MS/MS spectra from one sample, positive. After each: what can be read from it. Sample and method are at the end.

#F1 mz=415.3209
large (>25%) at m/z 119.086 [C9H11+]	415.322 [precursor].
small (<25%) at m/z 81.070 [C6H9+]	95.085 [C7H11+]	101.060 [C5H9O2+]	105.070 [C8H9+]	107.086 [C8H11+]	109.101 [C8H13+]	113.096 [C7H13O+]	121.101	133.101	135.117	145.101	147.117	149.133 [C11H17+]	161.132 [C12H17+]	175.148 [C13H19+]	201.163 [C15H21+]	215.179 [C16H23+]	279.194	305.211 [C19H29O3+]	397.310 [C27H41O2+].
What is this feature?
Ion formula C27H43O3+; adduct and structure open. Class: Steroids and steroid derivatives. Estimated probability 1.00. RT = 6.0 min

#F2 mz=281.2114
large (>25%) at m/z 137.060 [C8H9O2+].
small (<25%) at m/z 55.055 [C4H7+]	57.070 [C4H9+]	67.055 [C5H7+]	69.070 [C5H9+]	81.070 [C6H9+]	93.070 [C7H9+]	95.086 [C7H11+]	107.085 [C8H11+]	109.065 [C7H9O+]	109.101 [C8H13+]	111.044 [C6H7O2+]	123.116 [C9H15+]	133.065 [C9H9O+]	133.101	135.117	147.117	161.096	161.132 [C12H17+]	217.195 [C16H25+]	245.190 [C17H25O+]	263.201 [C17H27O2+].
What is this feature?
Ion formula C17H29O3+; adduct and structure open. Estimated probability 0.99. RT = 6.1 min

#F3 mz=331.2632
large (>25%) at m/z 331.263 [precursor].
small (<25%) at m/z 67.055 [C5H7+]	69.070 [C5H9+]	81.070 [C6H9+]	91.054 [C7H7+]	93.070 [C7H9+]	95.086 [C7H11+]	105.070 [C8H9+]	107.086 [C8H11+]	109.101 [C8H13+]	119.086 [C9H11+]	121.101	131.086 [C10H11+]	133.101	145.101	147.117	159.117 [C12H15+]	161.133 [C12H17+]	175.148 [C13H19+]	191.143 [C13H19O+]	303.268 [C21H35O+]	313.253 [C22H33O+].
Which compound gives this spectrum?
Ion formula C22H35O2+; adduct and structure open. Estimated probability 1.00. RT = 6.0 min

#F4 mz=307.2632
large (>25%) at m/z 69.070 [C5H9+]	81.070 [C6H9+]	95.086 [C7H11+]	107.086 [C8H11+]	109.101 [C8H13+]	121.101	135.117	163.112 [C11H15O+]	181.122 [C11H17O2+]	307.263 [precursor].
small (<25%) at m/z 57.070 [C4H9+]	67.055 [C5H7+]	71.086 [C5H11+]	83.086 [C6H11+]	93.070 [C7H9+]	97.101 [C7H13+]	123.117 [C9H15+]	149.132 [C11H17+]	159.117 [C12H15+]	177.127 [C12H17O+]	195.138 [C12H19O2+]	247.242 [C18H31+].
Which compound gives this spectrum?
C20H35O2+; most likely C20H34O2 as [M+H]+. No structure assigned. Estimated probability 0.79. RT = 5.9 min

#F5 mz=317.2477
large (>25%) at m/z 147.117	281.227 [C21H29+]	299.237 [C21H31O+]	317.247 [precursor].
small (<25%) at m/z 67.055 [C5H7+]	81.070 [C6H9+]	91.054 [C7H7+]	95.086 [C7H11+]	105.070 [C8H9+]	107.085 [C8H11+]	109.101 [C8H13+]	119.086 [C9H11+]	121.101	133.101	135.117	137.096	145.101	159.117 [C12H15+]	161.133 [C12H17+]	173.133 [C13H17+]	175.148 [C13H19+]	187.148 [C14H19+].
What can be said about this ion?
Level 3: C21H32O2 | [M+H]+ | pregnenolone or isomer | CC(=O)C1CCC2C3CC=C4CC(O)CCC4(C)C3CCC12C. RT = 6.2 min

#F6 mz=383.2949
large (>25%) at m/z 255.211 [C19H27+]	309.258 [C23H33+]	383.295 [precursor].
small (<25%) at m/z 81.070 [C6H9+]	95.086 [C7H11+]	105.070 [C8H9+]	107.086 [C8H11+]	109.101 [C8H13+]	119.086 [C9H11+]	121.101	135.117	145.101	147.117	149.132 [C11H17+]	159.117 [C12H15+]	161.133 [C12H17+]	173.132 [C13H17+]	175.148 [C13H19+]	201.163 [C15H21+]	215.179 [C16H23+]	227.180 [C17H23+]	365.283.
Identity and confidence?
Ion formula C26H39O2+; adduct and structure open. Estimated probability 1.00. RT = 6.2 min

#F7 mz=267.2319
large (>25%) at m/z 55.055 [C4H7+]	57.070 [C4H9+]	67.055 [C5H7+]	69.070 [C5H9+]	71.049 [C4H7O+]	81.070 [C6H9+]	83.086 [C6H11+]	95.086 [C7H11+]	97.101 [C7H13+]	109.101 [C8H13+]	155.107 [C9H15O2+]	181.159 [C12H21O+]	249.221 [C17H29O+]	267.233 [precursor].
small (<25%) at m/z 69.034 [C4H5O+]	85.065 [C5H9O+]	93.070 [C7H9+]	107.086 [C8H11+]	125.096 [C8H13O+]	137.096 [C9H13O+]	207.175 [C14H23O+]	237.221 [C16H29O+].
What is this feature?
C17H31O2+; most likely C17H30O2 as [M+H]+. No structure assigned. Estimated probability 0.89. RT = 5.9 min

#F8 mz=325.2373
large (>25%) at m/z 71.086 [C5H11+]	95.086 [C7H11+]	165.128 [C11H17O+]	289.217 [C19H29O2+]	307.227 [C19H31O3+].
small (<25%) at m/z 67.055 [C5H7+]	69.070 [C5H9+]	81.070 [C6H9+]	83.086 [C6H11+]	93.070 [C7H9+]	99.081 [C6H11O+]	105.070 [C8H9+]	107.086 [C8H11+]	109.065 [C7H9O+]	109.101 [C8H13+]	119.086 [C9H11+]	121.101	123.117 [C9H15+]	139.112	177.128 [C12H17O+]	181.159 [C12H21O+]	261.222 [C18H29O+].
What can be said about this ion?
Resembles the [M+H]+ spectrum of FA 18:2;O (m/z 297.2424); the precursor differs by +CO. Ion C19H33O4+, neutral C19H32O4. The formula is firmer than the structure. RT = 6.2 min

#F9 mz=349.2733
large (>25%) at m/z 303.268 [C21H35O+]	331.263 [C22H35O2+].
small (<25%) at m/z 67.055 [C5H7+]	69.070 [C5H9+]	81.070 [C6H9+]	93.070 [C7H9+]	95.086 [C7H11+]	107.085 [C8H11+]	109.101 [C8H13+]	119.086 [C9H11+]	121.101	133.101	135.081 [C9H11O+]	135.117	147.117	149.096 [C10H13O+]	161.133 [C12H17+]	163.149 [C12H19+]	175.148 [C13H19+]	179.143 [C12H19O+]	191.143 [C13H19O+]	349.273 [precursor].
What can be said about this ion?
Ion formula C22H37O3+; adduct and structure open. Estimated probability 1.00. RT = 6.0 min.
Structure candidates for C22H36O3 [M+H]+, most likely first: 0.06 CC=Cc1oc(CCCCCCCCCCCCC(=O)O)c(C)c1C (in silico); 0.06 CCCC=Cc1oc(CCCCCCCCCCC(=O)O)c(C)c1C; 0.88 not listed

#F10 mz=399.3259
large (>25%) at m/z 95.086 [C7H11+]	109.101 [C8H13+]	135.117	399.326 [precursor].
small (<25%) at m/z 81.070 [C6H9+]	93.070 [C7H9+]	105.070 [C8H9+]	107.086 [C8H11+]	119.086 [C9H11+]	121.101	133.101	145.101	147.117	149.132 [C11H17+]	159.117 [C12H15+]	161.132 [C12H17+]	175.148 [C13H19+]	189.164 [C14H21+]	201.164 [C15H21+]	215.180 [C16H23+]	263.201 [C17H27O2+]	289.217 [C19H29O2+].
Best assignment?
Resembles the [M+H-2H2O]+ spectrum of ChenoDeoxyCholic acid (CC(CCC(=O)O)C1CCC2C3C(O)CC4CC(O)CCC4(C)C3CCC12C, m/z 357.2788); the precursor differs by +C3H6. Ion formula C27H43O2+. RT = 6.3 min

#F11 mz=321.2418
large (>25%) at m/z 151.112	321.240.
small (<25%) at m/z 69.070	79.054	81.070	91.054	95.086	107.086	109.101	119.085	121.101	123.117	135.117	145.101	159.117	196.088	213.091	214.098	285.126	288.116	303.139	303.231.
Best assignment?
No annotation. RT = 6.2 min

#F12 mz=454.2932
large (>25%) at m/z 313.274 [C19H37O3+].
small (<25%) at m/z 57.034 [C3H5O+]	57.070 [C4H9+]	71.086 [C5H11+]	81.070 [C6H9+]	83.086 [C6H11+]	85.101 [C6H13+]	95.086 [C7H11+]	97.101 [C7H13+]	109.101 [C8H13+]	454.298 [precursor].
Best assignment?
Level 3: LPE 16:0 | C21H44NO7P | [M+H]+. The spectrum gives chain length, not branching or attachment site. RT = 6.1 min

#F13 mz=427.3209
large (>25%) at m/z 81.070 [C6H9+]	109.101 [C8H13+]	135.117	427.322 [precursor].
small (<25%) at m/z 83.086 [C6H11+]	93.070 [C7H9+]	95.086 [C7H11+]	105.070 [C8H9+]	107.086 [C8H11+]	119.086 [C9H11+]	121.101	133.101	145.101	147.117	149.133 [C11H17+]	159.117 [C12H15+]	161.133 [C12H17+]	169.086 [C9H13O3+]	215.180 [C16H23+]	255.210 [C19H27+]	317.212 [C20H29O3+]	409.311 [C28H41O2+].
Annotation?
Ion formula C28H43O3+; adduct and structure open. Estimated probability 0.98. RT = 6.1 min

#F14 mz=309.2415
large (>25%) at m/z 69.070 [C5H9+]	81.070 [C6H9+]	93.070 [C7H9+]	235.169 [C15H23O2+]	309.241 [precursor].
small (<25%) at m/z 67.055 [C5H7+]	71.086 [C5H11+]	79.054 [C6H7+]	83.085 [C6H11+]	91.054 [C7H7+]	95.049 [C6H7O+]	95.085 [C7H11+]	99.080 [C6H11O+]	105.070 [C8H9+]	107.085 [C8H11+]	109.101 [C8H13+]	119.086 [C9H11+]	121.101	133.101	149.133 [C11H17+]	151.112 [C10H15O+]	229.195 [C17H25+].
Which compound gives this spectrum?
Ion formula C19H33O3+; adduct and structure open. Estimated probability 1.00. RT = 6.3 min

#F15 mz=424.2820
large (>25%) at m/z 252.269 [C17H34N+]	270.279 [C17H36NO+].
small (<25%) at m/z 84.081 [C5H10N+]	91.054	95.086 [C7H11+]	97.101 [C7H13+]	155.010 [C3H8O5P+]	350.245 [C17H37NO4P+]	406.272 [C20H41NO5P+]	424.280 [precursor].
Best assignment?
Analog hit: LPE O-16:1 | [M+H]+ | delta -14.0157 | -CH2. So [M+H]+ of C20H42NO6P. Suggests one CH2 fewer (demethylated form or lower homolog). Treat the relationship as a lead only. RT = 6.0 min

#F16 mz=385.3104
large (>25%) at m/z 95.086 [C7H11+]	367.299 [C26H39O+]	385.306 [precursor].
small (<25%) at m/z 81.070 [C6H9+]	85.065 [C5H9O+]	93.070 [C7H9+]	105.070 [C8H9+]	107.049 [C7H7O+]	107.085 [C8H11+]	109.101 [C8H13+]	121.101	133.101	135.117	145.101	147.117	159.118 [C12H15+]	161.132 [C12H17+]	173.133 [C13H17+]	201.163 [C15H21+]	253.195 [C19H25+]	255.211 [C19H27+]	349.291.
Best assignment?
Ion formula C26H41O2+; adduct and structure open. Estimated probability 1.00. RT = 6.1 min

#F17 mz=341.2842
large (>25%) at m/z 81.070 [C6H9+]	95.085 [C7H11+]	129.070 [C10H9+]	131.086 [C10H11+]	143.086 [C11H11+]	145.101	157.101 [C12H13+]	171.117 [C13H15+]	341.284 [precursor].
small (<25%) at m/z 67.055 [C5H7+]	79.054 [C6H7+]	91.054 [C7H7+]	93.070 [C7H9+]	105.070 [C8H9+]	117.070 [C9H9+]	119.086 [C9H11+]	133.101	155.085 [C12H11+]	159.117 [C12H15+]	169.101 [C13H13+]	199.148 [C15H19+]	211.148 [C16H19+].
Which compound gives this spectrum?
Level 4: C24H37O+. RT = 6.1 min

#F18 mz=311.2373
large (>25%) at m/z 95.085 [C7H11+]	311.236 [precursor].
small (<25%) at m/z 67.055 [C5H7+]	69.070 [C5H9+]	71.050 [C4H7O+]	81.070 [C6H9+]	93.070 [C7H9+]	109.101 [C8H13+]	121.101	131.086 [C10H11+]	143.086 [C11H11+]	145.101	157.101 [C12H13+]	169.101 [C13H13+]	171.117 [C13H15+]	181.101 [C14H13+]	183.116 [C14H15+]	185.132 [C14H17+]	197.133 [C15H17+]	199.148 [C15H19+]	211.148 [C16H19+]	293.226 [C22H29+].
What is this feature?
Ion formula C22H31O+; adduct and structure open. Estimated probability 0.96. RT = 6.0 min

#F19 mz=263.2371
large (>25%) at m/z 67.055 [C5H7+]	79.054 [C6H7+]	81.070 [C6H9+]	93.070 [C7H9+]	95.086 [C7H11+]	105.070 [C8H9+]	107.086 [C8H11+]	109.101 [C8H13+]	119.086 [C9H11+]	121.101	133.101	135.117	149.133 [C11H17+]	263.237 [precursor].
small (<25%) at m/z 55.055 [C4H7+]	69.070 [C5H9+]	91.054 [C7H7+]	123.117 [C9H15+]	147.117	161.133 [C12H17+]	163.148 [C12H19+]	175.148 [C13H19+].
Annotation?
Ion formula C18H31O+; adduct and structure open. Estimated probability 1.00. RT = 6.2 min

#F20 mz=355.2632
large (>25%) at m/z 355.263 [precursor].
small (<25%) at m/z 67.055 [C5H7+]	81.070 [C6H9+]	93.070 [C7H9+]	95.086 [C7H11+]	105.070 [C8H9+]	107.085 [C8H11+]	119.086 [C9H11+]	121.101	129.070 [C10H9+]	133.101	143.086 [C11H11+]	145.101	147.117	157.101 [C12H13+]	159.117 [C12H15+]	171.117 [C13H15+]	185.133 [C14H17+]	199.148 [C15H19+]	213.164 [C16H21+]	309.258 [C23H33+]	337.254.
Identity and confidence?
Ion formula C24H35O2+; adduct and structure open. Estimated probability 1.00. RT = 6.1 min

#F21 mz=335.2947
large (>25%) at m/z 95.086 [C7H11+]	317.284 [C22H37O+]	335.294 [precursor].
small (<25%) at m/z 69.070 [C5H9+]	81.070 [C6H9+]	93.070 [C7H9+]	107.086 [C8H11+]	109.101 [C8H13+]	119.086 [C9H11+]	121.101	123.080 [C8H11O+]	133.101	135.080 [C9H11O+]	135.117	137.096 [C9H13O+]	137.133 [C10H17+]	149.096 [C10H13O+]	163.148 [C12H19+]	165.127 [C11H17O+]	173.132 [C13H17+]	179.143 [C12H19O+]	191.143 [C13H19O+].
Identity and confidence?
Ion formula C22H39O2+; adduct and structure open. Estimated probability 0.95. RT = 6.2 min

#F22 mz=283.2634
large (>25%) at m/z 69.070 [C5H9+]	81.070 [C6H9+]	83.086 [C6H11+]	95.085 [C7H11+]	97.101 [C7H13+]	107.085 [C8H11+]	109.102 [C8H13+]	121.101	135.117	149.133 [C11H17+]	159.117	161.133	173.133	187.148	201.164	265.253 [C18H33O+].
small (<25%) at m/z 57.070 [C4H9+]	67.055 [C5H7+]	79.054 [C6H7+]	123.117 [C9H15+]	213.164	265.195.
Identity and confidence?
Ion formula C18H35O2+; adduct and structure open. Estimated probability 1.00. RT = 6.2 min

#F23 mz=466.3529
large (>25%) at m/z 395.294 [C27H39O2+]	413.305 [C27H41O3+].
small (<25%) at m/z 88.039	93.070 [C7H9+]	95.085 [C7H11+]	109.101 [C8H13+]	121.101	131.085 [C10H11+]	135.118	139.075 [C8H11O2+]	145.101	147.117	149.133 [C11H17+]	159.117 [C12H15+]	161.133 [C12H17+]	173.133 [C13H17+]	201.164 [C15H21+]	215.179 [C16H23+]	283.241	301.252 [C21H33O+]	325.273	377.283.
Identity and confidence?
Ion formula C27H48NO5+; adduct and structure open. Class: Steroids and steroid derivatives. Estimated probability 1.00. RT = 6.0 min

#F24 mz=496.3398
large (>25%) at m/z 104.107 [C5H14NO+]	184.073 [C5H15NO4P+].
small (<25%) at m/z 60.081 [C3H10N+]	86.097 [C5H12N+]	125.000 [C2H6O4P+]	478.329 [C24H49NO6P+]	496.340 [precursor].
Annotation?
LPC 16:0, C24H50NO7P, [M+H]+; lysophosphatidylcholine by its class-specific fragments. RT = 6.3 min

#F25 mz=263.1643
large (>25%) at m/z 149.096 [C10H13O+].
small (<25%) at m/z 67.055 [C5H7+]	79.054 [C6H7+]	81.070 [C6H9+]	85.065 [C5H9O+]	93.070 [C7H9+]	95.086 [C7H11+]	105.070 [C8H9+]	107.086 [C8H11+]	109.101 [C8H13+]	119.085 [C9H11+]	121.101	133.065 [C9H9O+]	135.117.
Which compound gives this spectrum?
C16H23O3+; most likely C16H22O3 as [M+H]+. No structure assigned. Estimated probability 0.84. RT = 5.9 min

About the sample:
Source given for the study: environmental samples
Acquired on: Q Exactive
Method: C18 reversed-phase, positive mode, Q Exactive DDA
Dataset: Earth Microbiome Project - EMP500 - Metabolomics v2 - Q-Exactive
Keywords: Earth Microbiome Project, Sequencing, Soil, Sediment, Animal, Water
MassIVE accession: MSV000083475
